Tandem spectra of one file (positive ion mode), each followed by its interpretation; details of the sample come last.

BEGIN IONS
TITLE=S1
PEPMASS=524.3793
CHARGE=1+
87.0446 33 C4H7O2+
227.2005 100 C14H27O2+
255.2318 12 C16H31O2+
END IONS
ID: Ion C26H54NO9+, likely [M+NH4]+ of C26H50O9; structure open. Class: Fatty Acyls. tR 10.9 min.
Candidates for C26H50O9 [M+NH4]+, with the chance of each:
0.18 CCCCCCCCCCCC(=O)OCCOCCOCCOCCOCCOCCC(=O)OC
0.15 CCCCCCCCCCCC(=O)OCCOCCOCCOCCOCCOCCOC(C)=O
0.67 none of these

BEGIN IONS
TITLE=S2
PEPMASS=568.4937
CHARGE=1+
81.0705 7 C6H9+
83.0861 6 C6H11+
90.0555 100 C3H8NO2+
95.0860 6 C7H11+
97.1015 6 C7H13+
121.1015 7 C9H13+
135.1168 6 C10H15+
237.2211 10 C16H29O+
326.2687 40 C19H36NO3+
344.2795 15 C19H38NO4+
END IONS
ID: Ion formula C34H66NO5+; adduct and structure open. Class: Carboxylic acids and derivatives. tR 11.2 min.

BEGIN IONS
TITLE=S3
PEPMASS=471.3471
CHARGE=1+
95.0859 7 C7H11+
109.1015 9 C8H13+
149.1326 5 C11H17+
167.1432 5 C11H19O+
195.1379 12 C12H19O2+
257.1536 4 C17H21O2+
311.2002 22
367.2630 100 C25H35O2+ (C5H12O2 lost)
397.2739 5 C26H37O3+ (C4H10O lost)
453.3364 92 C30H45O3+ (H2O lost)
END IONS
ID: Ion formula C30H47O4+; adduct and structure open. tR 11.2 min.

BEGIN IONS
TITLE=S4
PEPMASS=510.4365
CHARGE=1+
83.0861 5 C6H11+
85.1018 14 C6H13+
89.0602 100
97.1016 7 C7H13+
133.0860 54
177.1123 17
255.2315 20
283.1748 14 C12H27O7+
299.2950 5
493.4113 13 C27H57O7+ (NH3 lost)
END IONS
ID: Ion C27H60NO7+, likely [M+NH4]+ of C27H56O7; structure open. Class: Organooxygen compounds. tR 11.4 min.
Candidates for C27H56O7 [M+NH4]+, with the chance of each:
0.50 CCCCCCCCCCCCCCCOCCOCCOCCOCCOCCOCCO
0.50 none of these

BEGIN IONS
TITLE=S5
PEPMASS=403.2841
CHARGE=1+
147.0803 30 C10H11O+
159.0804 47 C11H11O+
191.0702 19 C11H11O3+
215.1431 14 C15H19O+ (C10H20O3 lost)
245.1535 100 C16H21O2+ (C9H18O2 lost)
247.1331 35 C15H19O3+ (C10H20O lost)
271.2050 25
301.2161 54 C20H29O2+ (C5H10O2 lost)
303.1953 51 C19H27O3+ (C6H12O lost)
327.2680 26 C23H35O+ (C2H4O3 lost)
END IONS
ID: Best ion formula, uncertain: C25H39O4+. tR 11.6 min.

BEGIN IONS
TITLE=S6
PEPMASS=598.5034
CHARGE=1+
81.0704 7 C6H9+
83.0862 6 C6H11+
90.0555 100 C3H8NO2+
95.0859 6 C7H11+
97.1015 6 C7H13+
121.1015 6 C9H13+
135.1169 6 C10H15+
326.2689 31 C19H36NO3+
340.2848 17 C20H38NO3+
344.2798 6 C19H38NO4+
END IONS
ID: Ion formula C35H68NO6+; adduct and structure open. Class: Carboxylic acids and derivatives. tR 12.0 min.

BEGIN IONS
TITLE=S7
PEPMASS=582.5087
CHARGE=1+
81.0705 7 C6H9+
90.0555 100 C3H8NO2+
95.0860 8 C7H11+
97.1017 7 C7H13+
121.1014 7 C9H13+
135.1169 6 C10H15+
233.2262 6 C17H29+
280.2635 5 C18H34NO+
340.2846 43 C20H38NO3+
358.2951 16 C20H40NO4+
END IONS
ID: Ion formula C35H68NO5+; adduct and structure open. Class: Carboxylic acids and derivatives. tR 12.0 min.

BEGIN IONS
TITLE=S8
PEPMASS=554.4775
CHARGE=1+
90.0555 100 C3H8NO2+
91.0579 19
109.1015 9 C8H13+
121.1014 7 C9H13+
223.0637 9
301.0591 10
312.2533 35 C18H34NO3+
330.2634 14
355.0703 10
357.0678 22
END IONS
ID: Ion C33H64NO5+, likely [M+H]+ of C33H63NO5; structure open. Class: Carboxylic acids and derivatives. tR 12.0 min.
Candidates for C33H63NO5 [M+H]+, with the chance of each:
0.21 COC(=O)CNC(=O)CC(CCCCCCCCCC(C)C)OC(=O)CCCCCCCCCCCC(C)C (in silico)
0.79 none of these

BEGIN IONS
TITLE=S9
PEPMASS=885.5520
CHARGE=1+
227.2004 36 C14H27O2+
228.2044 17
459.2169 10 C29H31O5+
461.2342 11
547.2349 96 C33H31N4O4+
579.2573 9
606.2449 15
607.2551 64 C35H35N4O6+
825.5284 25
885.5502 100 precursor
END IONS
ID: Ion C55H73N4O6+, likely [M+H]+ of C55H72N4O6; structure open. Class: Tetrapyrroles and derivatives. tR 12.5 min.
Candidates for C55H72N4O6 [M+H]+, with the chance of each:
0.30 Pheophytin-b, C=Cc1c(C)c2cc3nc(c4c5[nH]c(cc6nc(cc1[nH]2)C(C=O)=C6CC)c(C)c5C(=O)C4C(=O)OC)C(CCC(=O)OCC=C(C)CCCC(C)CCCC(C)CCCC(C)C)C3C
0.07 CCC1=C(C)c2cc3[nH]c(cc4nc(c5c6[nH]c(cc1n2)c(C)c6C(O)=C5C(=O)OC)C(CCC(=O)OCC=C(C)CCCC(C)CCCC(C)CCCC(C)C)=C4C)c(C)c3C(C)=O
0.07 C=CC1=C(C)C2=NC1=CC1=NC(=CC3=NC4=C(C5=NC(=C2)C(C)C5CCC(=O)OCC=C(C)CCCC(C)CCCC(C)CCCC(C)C)C(O)(C(=O)OC)C(=O)C4=C3C)C(CC)=C1C
0.05 C=CC1=C(C=O)c2cc3[nH]c(c4c5[nH]c(cc6nc(cc1n2)C(C)=C6CC)c(C)c5C(O)=C4C(=O)OC)C(CCC(=O)OCC=C(C)CCCC(C)CCCC(C)CCCC(C)C)C3C
0.51 none of these

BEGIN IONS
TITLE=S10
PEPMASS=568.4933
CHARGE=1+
81.0705 8 C6H9+
83.0860 7 C6H11+
90.0555 100 C3H8NO2+
95.0860 7 C7H11+
97.1017 6 C7H13+
109.1016 5 C8H13+
121.1014 6 C9H13+
135.1169 6 C10H15+
326.2688 41 C19H36NO3+
344.2795 15 C19H38NO4+
END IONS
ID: Ion formula C34H66NO5+; adduct and structure open. Class: Carboxylic acids and derivatives. tR 12.9 min.

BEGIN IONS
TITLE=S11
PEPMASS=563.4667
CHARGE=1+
111.0442 5 C6H7O2+
153.0546 12 C8H9O3+
181.0493 9 C9H9O4+
181.1227 5 C11H17O2+
191.1066 9 C12H15O2+
209.1171 100 C12H17O3+
219.1013 4 C13H15O3+
237.1120 87 C13H17O4+
293.1751 7 C17H25O4+
END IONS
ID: Ion formula C35H63O5+; adduct and structure open. tR 13.0 min.

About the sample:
Source given for the study: environmental samples
Instrument: Q Exactive
Preparation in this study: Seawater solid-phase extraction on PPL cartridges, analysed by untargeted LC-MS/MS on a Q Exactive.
Material: coastal sea water DOM
Extract: PPL solid-phase extraction
Study: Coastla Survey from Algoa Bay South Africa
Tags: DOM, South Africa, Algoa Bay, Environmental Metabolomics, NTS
